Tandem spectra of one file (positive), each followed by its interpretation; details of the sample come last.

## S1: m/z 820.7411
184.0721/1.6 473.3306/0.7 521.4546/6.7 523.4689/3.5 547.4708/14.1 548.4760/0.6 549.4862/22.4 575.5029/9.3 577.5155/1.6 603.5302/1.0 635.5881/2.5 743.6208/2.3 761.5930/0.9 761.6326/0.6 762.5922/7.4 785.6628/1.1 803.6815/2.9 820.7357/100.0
triacylglycerol; TG 48:2; C51H94O6; [M+NH4]+. Retention 12.5 min.
Fragment ions: m/z 521.4546 C33H61O4+ | m/z 523.4689 C33H63O4+ | m/z 547.4708 C35H63O4+ | m/z 549.4862 C35H65O4+ | m/z 575.5029 C37H67O4+ | m/z 577.5155 C37H69O4+ | m/z 603.5302 C39H71O4+ | m/z 820.7357 C51H98NO6+ precursor

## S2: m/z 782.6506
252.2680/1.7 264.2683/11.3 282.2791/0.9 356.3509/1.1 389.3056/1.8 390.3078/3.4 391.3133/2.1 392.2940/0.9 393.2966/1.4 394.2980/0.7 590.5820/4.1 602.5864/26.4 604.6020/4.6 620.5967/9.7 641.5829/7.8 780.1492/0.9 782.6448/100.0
[M+H]+ of HexCer 18:1;O2/22:1, C46H87NO8 (rule-based lipid annotation). Double-bond positions are not determined. Retention 7.8 min.
Fragment ions: m/z 252.2680 C17H34N+ | m/z 264.2683 C18H34N+ | m/z 356.3509 C22H46NO2+ | m/z 389.3056 C25H41O3+ | m/z 590.5820 C43H74+• | m/z 602.5864 C40H76NO2+ | m/z 604.6020 C40H78NO2+ | m/z 620.5967 C40H78NO3+ | m/z 641.5829 C43H77O3+ | m/z 782.6448 C46H88NO8+ precursor

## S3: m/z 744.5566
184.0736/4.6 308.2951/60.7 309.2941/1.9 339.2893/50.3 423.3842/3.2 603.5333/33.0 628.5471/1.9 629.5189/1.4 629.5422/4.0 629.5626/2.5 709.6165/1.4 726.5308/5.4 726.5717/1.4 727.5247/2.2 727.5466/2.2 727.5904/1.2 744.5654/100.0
Formula only (level 4): ion C41H79NO8P+; adduct uncertain. Retention 9.0 min.
Fragment ions: m/z 184.0736 C5H15NO4P+ | m/z 308.2951 C20H38NO+ | m/z 339.2893 C21H39O3+ | m/z 423.3842 C27H51O3+ | m/z 603.5333 C39H71O4+ | m/z 629.5626 C38H78O4P+

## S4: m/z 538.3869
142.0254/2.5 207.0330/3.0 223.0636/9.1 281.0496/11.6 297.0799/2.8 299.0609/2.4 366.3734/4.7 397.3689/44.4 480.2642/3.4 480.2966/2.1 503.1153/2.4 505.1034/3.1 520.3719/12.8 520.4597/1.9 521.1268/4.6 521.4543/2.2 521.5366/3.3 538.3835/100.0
Lipid: LPE 22:0 (C27H56NO7P, [M+H]+). Retention 4.5 min.
Fragment ions: m/z 142.0254 C2H9NO4P+ | m/z 366.3734 C24H48NO+ | m/z 397.3689 C25H49O3+ | m/z 538.3835 C27H57NO7P+ precursor

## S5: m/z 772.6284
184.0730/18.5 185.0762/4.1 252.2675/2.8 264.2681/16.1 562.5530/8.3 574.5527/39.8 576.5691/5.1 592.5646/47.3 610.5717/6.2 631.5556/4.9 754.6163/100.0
Lipid HexCer 38:1;O3 (C44H85NO9, [M+H]+); chains and positions are not fixed. Retention 7.3 min.
Fragment ions: m/z 184.0730 C9H12O4+• | m/z 264.2681 C18H34N+ | m/z 562.5530 C37H72NO2+ | m/z 574.5527 C38H72NO2+ | m/z 576.5691 C38H74NO2+ | m/z 592.5646 C38H74NO3+ | m/z 754.6163 C44H84NO8+

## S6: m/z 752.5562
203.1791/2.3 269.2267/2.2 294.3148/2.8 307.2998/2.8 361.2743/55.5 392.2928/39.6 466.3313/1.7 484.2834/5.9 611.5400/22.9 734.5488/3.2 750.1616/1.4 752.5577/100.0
Lipid PE O-38:5 (C43H78NO7P, [M+H]+); chains and positions are not fixed. Retention 7.4 min.
Fragment ions: m/z 203.1791 C15H23+ | m/z 294.3148 C20H40N+ | m/z 307.2998 C21H39O+ | m/z 361.2743 C23H37O3+ | m/z 484.2834 C25H43NO6P+ | m/z 611.5400 C41H71O3+ | m/z 734.5488 C43H77NO6P+ | m/z 752.5577 C43H79NO7P+ precursor

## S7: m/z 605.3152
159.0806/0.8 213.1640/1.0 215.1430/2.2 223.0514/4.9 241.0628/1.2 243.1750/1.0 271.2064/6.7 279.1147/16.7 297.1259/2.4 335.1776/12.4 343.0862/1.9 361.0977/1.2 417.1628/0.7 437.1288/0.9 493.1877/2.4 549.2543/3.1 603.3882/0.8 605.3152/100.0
[M+H]+ of Bis (2,4-di-tert-butylphenyl) pentaerythritol diphosphite (C33H50O6P2); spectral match. CC(C)(C)c1ccc(OP2OCC3(CO2)COP(Oc2ccc(C(C)(C)C)cc2C(C)(C)C)OC3)c(C(C)(C)C)c1. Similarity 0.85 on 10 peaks. Retention 7.2 min.
Fragment ions: m/z 159.0806 C11H11O+ | m/z 213.1640 C16H21+ | m/z 215.1430 C15H19O+ | m/z 223.0514 C11H12O3P+ | m/z 243.1750 C17H23O+ | m/z 271.2064 C19H27O+ | m/z 335.1776 C19H28O3P+ | m/z 605.3152 C33H51O6P2+ precursor

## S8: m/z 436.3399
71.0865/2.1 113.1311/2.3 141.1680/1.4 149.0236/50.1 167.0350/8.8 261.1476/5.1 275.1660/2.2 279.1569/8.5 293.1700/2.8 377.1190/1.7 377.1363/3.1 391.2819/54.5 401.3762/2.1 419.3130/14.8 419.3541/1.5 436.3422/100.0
C26H46NO4+; most likely C26H42O4 as [M+NH4]+. No structure assigned. Class: Benzene and substituted derivatives. Retention 5.0 min.
Fragment ions: m/z 149.0236 C8H5O3+ | m/z 167.0350 C8H7O4+ | m/z 391.2819 C24H39O4+ | m/z 419.3130 C26H43O4+ | m/z 436.3422 C26H46NO4+ precursor

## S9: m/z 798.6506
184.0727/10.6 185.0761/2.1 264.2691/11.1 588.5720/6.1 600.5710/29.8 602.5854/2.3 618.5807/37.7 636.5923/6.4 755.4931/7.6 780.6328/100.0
C46H88NO9+; most likely C46H87NO9 as [M+H]+. No structure assigned. Class: Sphingolipids. Retention 7.2 min.
Fragment ions: m/z 184.0727 C9H12O4+• | m/z 264.2691 C18H34N+ | m/z 588.5720 C39H74NO2+ | m/z 600.5710 C40H74NO2+ | m/z 618.5807 C40H76NO3+ | m/z 636.5923 C40H78NO4+ | m/z 780.6328 C46H86NO8+

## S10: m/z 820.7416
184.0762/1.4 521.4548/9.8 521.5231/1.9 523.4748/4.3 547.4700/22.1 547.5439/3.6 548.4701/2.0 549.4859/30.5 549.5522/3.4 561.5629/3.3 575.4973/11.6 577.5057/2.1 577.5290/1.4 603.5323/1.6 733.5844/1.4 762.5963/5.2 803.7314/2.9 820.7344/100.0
[M+NH4]+ of TG 48:2, C51H94O6 (rule-based lipid annotation). Retention 11.2 min.
Fragment ions: m/z 521.4548 C33H61O4+ | m/z 523.4748 C33H63O4+ | m/z 547.4700 C35H63O4+ | m/z 547.5439 C37H71O2+ | m/z 548.4701 C34H62NO4+ | m/z 549.4859 C35H65O4+ | m/z 561.5629 C38H73O2+ | m/z 603.5323 C39H71O4+ | m/z 820.7344 C51H98NO6+ precursor

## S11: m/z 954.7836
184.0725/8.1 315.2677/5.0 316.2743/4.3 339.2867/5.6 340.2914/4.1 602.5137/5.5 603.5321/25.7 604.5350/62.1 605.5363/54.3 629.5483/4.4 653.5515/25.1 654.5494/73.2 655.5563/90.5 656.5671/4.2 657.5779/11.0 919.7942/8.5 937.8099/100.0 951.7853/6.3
Not annotated. Retention 10.6 min.

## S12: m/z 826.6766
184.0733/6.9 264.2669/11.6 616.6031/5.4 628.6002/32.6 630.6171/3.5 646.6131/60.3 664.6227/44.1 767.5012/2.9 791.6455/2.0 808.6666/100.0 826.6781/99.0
C48H92NO9+; most likely C48H91NO9 as [M+H]+. No structure assigned. Retention 7.6 min.
Fragment ions: m/z 264.2669 C18H34N+ | m/z 616.6031 C41H78NO2+ | m/z 628.6002 C42H78NO2+ | m/z 646.6131 C42H80NO3+ | m/z 664.6227 C42H82NO4+ | m/z 808.6666 C48H90NO8+ | m/z 826.6781 C48H92NO9+ precursor

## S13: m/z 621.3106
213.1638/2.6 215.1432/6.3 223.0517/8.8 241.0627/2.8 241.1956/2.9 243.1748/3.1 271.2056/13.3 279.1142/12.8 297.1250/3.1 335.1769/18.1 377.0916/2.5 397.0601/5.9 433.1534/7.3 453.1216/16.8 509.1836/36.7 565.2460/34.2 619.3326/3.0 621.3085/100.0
C33H51O7P2+; most likely C33H50O7P2 as [M+H]+. No structure assigned. Class: Benzene and substituted derivatives. Retention 4.7 min.
Fragment ions: m/z 213.1638 C16H21+ | m/z 215.1432 C15H19O+ | m/z 223.0517 C11H12O3P+ | m/z 241.0627 C11H14O4P+ | m/z 241.1956 C18H25+ | m/z 243.1748 C17H23O+ | m/z 271.2056 C19H27O+ | m/z 279.1142 C15H20O3P+ | m/z 297.1250 C15H22O4P+ | m/z 377.0916 C15H23O7P2+ | m/z 397.0601 C17H19O7P2+ | m/z 433.1534 C19H31O7P2+ | m/z 453.1216 C21H27O7P2+ | m/z 509.1836 C25H35O7P2+ | m/z 565.2460 C29H43O7P2+ | m/z 621.3085 C33H51O7P2+ precursor
Chance of each structure for C33H50O7P2 [M+H]+: 0.30 CC(C)(C)c1ccc(OP2OCC3(CO2)COP(=O)(Oc2ccc(C(C)(C)C)cc2C(C)(C)C)OC3)c(C(C)(C)C)c1 | 0.04 CC(C)(C)c1ccc(OP2(=O)OCC3(CO2)COP(=O)(c2ccc(C(C)(C)C)cc2C(C)(C)C)OC3)c(C(C)(C)C)c1 (in silico) | 0.66 none of these

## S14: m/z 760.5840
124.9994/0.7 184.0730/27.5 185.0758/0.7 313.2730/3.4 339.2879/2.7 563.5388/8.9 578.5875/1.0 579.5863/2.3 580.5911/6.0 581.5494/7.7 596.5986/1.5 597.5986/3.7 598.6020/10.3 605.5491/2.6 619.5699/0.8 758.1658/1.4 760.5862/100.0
Level 3: PC 34:1 | C42H82NO8P | [M+H]+. Sum composition; the individual chains are not resolved. Retention 7.6 min.
Fragment ions: m/z 184.0730 C5H15NO4P+ | m/z 313.2730 C19H37O3+ | m/z 339.2879 C21H39O3+ | m/z 563.5388 C37H71O3+ | m/z 581.5494 C37H73O4+ | m/z 596.5986 C38H78NO3+ | m/z 605.5491 C39H73O4+ | m/z 760.5862 C42H83NO8P+ precursor

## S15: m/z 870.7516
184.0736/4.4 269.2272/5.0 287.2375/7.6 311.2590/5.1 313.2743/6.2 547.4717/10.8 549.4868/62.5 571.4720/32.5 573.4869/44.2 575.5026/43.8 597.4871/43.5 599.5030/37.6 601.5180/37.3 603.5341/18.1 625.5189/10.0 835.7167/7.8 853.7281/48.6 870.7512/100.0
Lipid: TG 52:5 (C55H96O6, [M+NH4]+). Only the total of carbons and double bonds is known. Retention 10.1 min.
Fragment ions: m/z 269.2272 C20H29+ | m/z 287.2375 C20H31O+ | m/z 311.2590 C19H35O3+ | m/z 313.2743 C19H37O3+ | m/z 547.4717 C35H63O4+ | m/z 549.4868 C35H65O4+ | m/z 571.4720 C37H63O4+ | m/z 573.4869 C37H65O4+ | m/z 575.5026 C37H67O4+ | m/z 597.4871 C39H65O4+ | m/z 599.5030 C39H67O4+ | m/z 601.5180 C39H69O4+ | m/z 603.5341 C39H71O4+ | m/z 625.5189 C41H69O4+ | m/z 835.7167 C55H95O5+ | m/z 853.7281 C55H97O6+ | m/z 870.7512 C55H100NO6+ precursor

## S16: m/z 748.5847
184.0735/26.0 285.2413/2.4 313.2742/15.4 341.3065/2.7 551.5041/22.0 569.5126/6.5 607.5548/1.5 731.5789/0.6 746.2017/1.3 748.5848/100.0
Lipid: PC 33:0 (C41H82NO8P, [M+H]+). Retention 7.1 min.
Fragment ions: m/z 184.0735 C5H15NO4P+ | m/z 285.2413 C17H33O3+ | m/z 313.2742 C19H37O3+ | m/z 341.3065 C21H41O3+ | m/z 551.5041 C35H67O4+ | m/z 569.5126 C35H69O5+ | m/z 748.5848 C41H83NO8P+ precursor

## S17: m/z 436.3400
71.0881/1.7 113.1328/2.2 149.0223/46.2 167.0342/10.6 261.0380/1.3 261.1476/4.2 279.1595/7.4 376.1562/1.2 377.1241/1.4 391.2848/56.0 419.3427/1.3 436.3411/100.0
C26H46NO4+; most likely C26H42O4 as [M+NH4]+. No structure assigned. Class: Benzene and substituted derivatives. Retention 3.4 min.
Fragment ions: m/z 149.0223 C8H5O3+ | m/z 167.0342 C8H7O4+ | m/z 279.1595 C16H23O4+ | m/z 391.2848 C24H39O4+ | m/z 436.3411 C26H46NO4+ precursor

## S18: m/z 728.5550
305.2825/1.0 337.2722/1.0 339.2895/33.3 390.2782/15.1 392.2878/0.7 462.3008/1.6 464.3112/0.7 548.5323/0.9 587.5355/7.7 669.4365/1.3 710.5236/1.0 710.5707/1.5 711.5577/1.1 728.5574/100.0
C41H79NO7P+; most likely C41H78NO7P as [M+H]+. No structure assigned. Class: Glycerophospholipids. Retention 11.3 min.
Fragment ions: m/z 339.2895 C21H39O3+ | m/z 462.3008 C23H45NO6P+ | m/z 587.5355 C39H71O3+ | m/z 728.5574 C41H79NO7P+ precursor

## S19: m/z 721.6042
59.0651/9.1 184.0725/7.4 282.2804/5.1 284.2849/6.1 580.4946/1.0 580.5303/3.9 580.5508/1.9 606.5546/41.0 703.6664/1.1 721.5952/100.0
No annotation. Retention 8.5 min.

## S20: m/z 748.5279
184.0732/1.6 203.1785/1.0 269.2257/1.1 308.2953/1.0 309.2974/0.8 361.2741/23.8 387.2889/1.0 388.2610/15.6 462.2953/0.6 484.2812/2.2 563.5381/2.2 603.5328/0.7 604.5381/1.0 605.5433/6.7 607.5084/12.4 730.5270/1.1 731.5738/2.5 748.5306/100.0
Ion formula C43H75NO7P+; adduct and structure open. Class: Glycerophospholipids. Retention 6.3 min.
Fragment ions: m/z 184.0732 C5H15NO4P+ | m/z 203.1785 C15H23+ | m/z 269.2257 C20H29+ | m/z 308.2953 C20H38NO+ | m/z 361.2741 C23H37O3+ | m/z 387.2889 C25H39O3+ | m/z 484.2812 C25H43NO6P+ | m/z 563.5381 C37H71O3+ | m/z 607.5084 C41H67O3+ | m/z 748.5306 C43H75NO7P+ precursor

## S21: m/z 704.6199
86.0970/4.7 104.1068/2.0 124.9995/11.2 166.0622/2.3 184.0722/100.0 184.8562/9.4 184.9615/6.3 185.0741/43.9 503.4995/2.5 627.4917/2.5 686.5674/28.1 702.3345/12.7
No annotation. Retention 6.0 min.

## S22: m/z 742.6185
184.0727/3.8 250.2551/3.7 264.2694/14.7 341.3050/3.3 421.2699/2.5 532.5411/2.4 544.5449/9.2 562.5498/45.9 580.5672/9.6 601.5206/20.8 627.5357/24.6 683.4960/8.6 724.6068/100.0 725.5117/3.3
Lipid HexCer 37:1;O2 (C43H83NO8, [M+H]+); chains and positions are not fixed. Retention 7.2 min.
Fragment ions: m/z 264.2694 C18H34N+ | m/z 544.5449 C37H70NO+ | m/z 562.5498 C41H70+• | m/z 580.5672 C37H74NO3+ | m/z 627.5357 C41H71O4+ | m/z 724.6068 C43H82NO7+

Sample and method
Organism or sample type: Mus musculus
Time: 24 weeks of age
Material: sciatic nerve
Treatment: high-fat diet plus streptozotocin, diet reversed to control
Strain: C57BL/6
Dataset: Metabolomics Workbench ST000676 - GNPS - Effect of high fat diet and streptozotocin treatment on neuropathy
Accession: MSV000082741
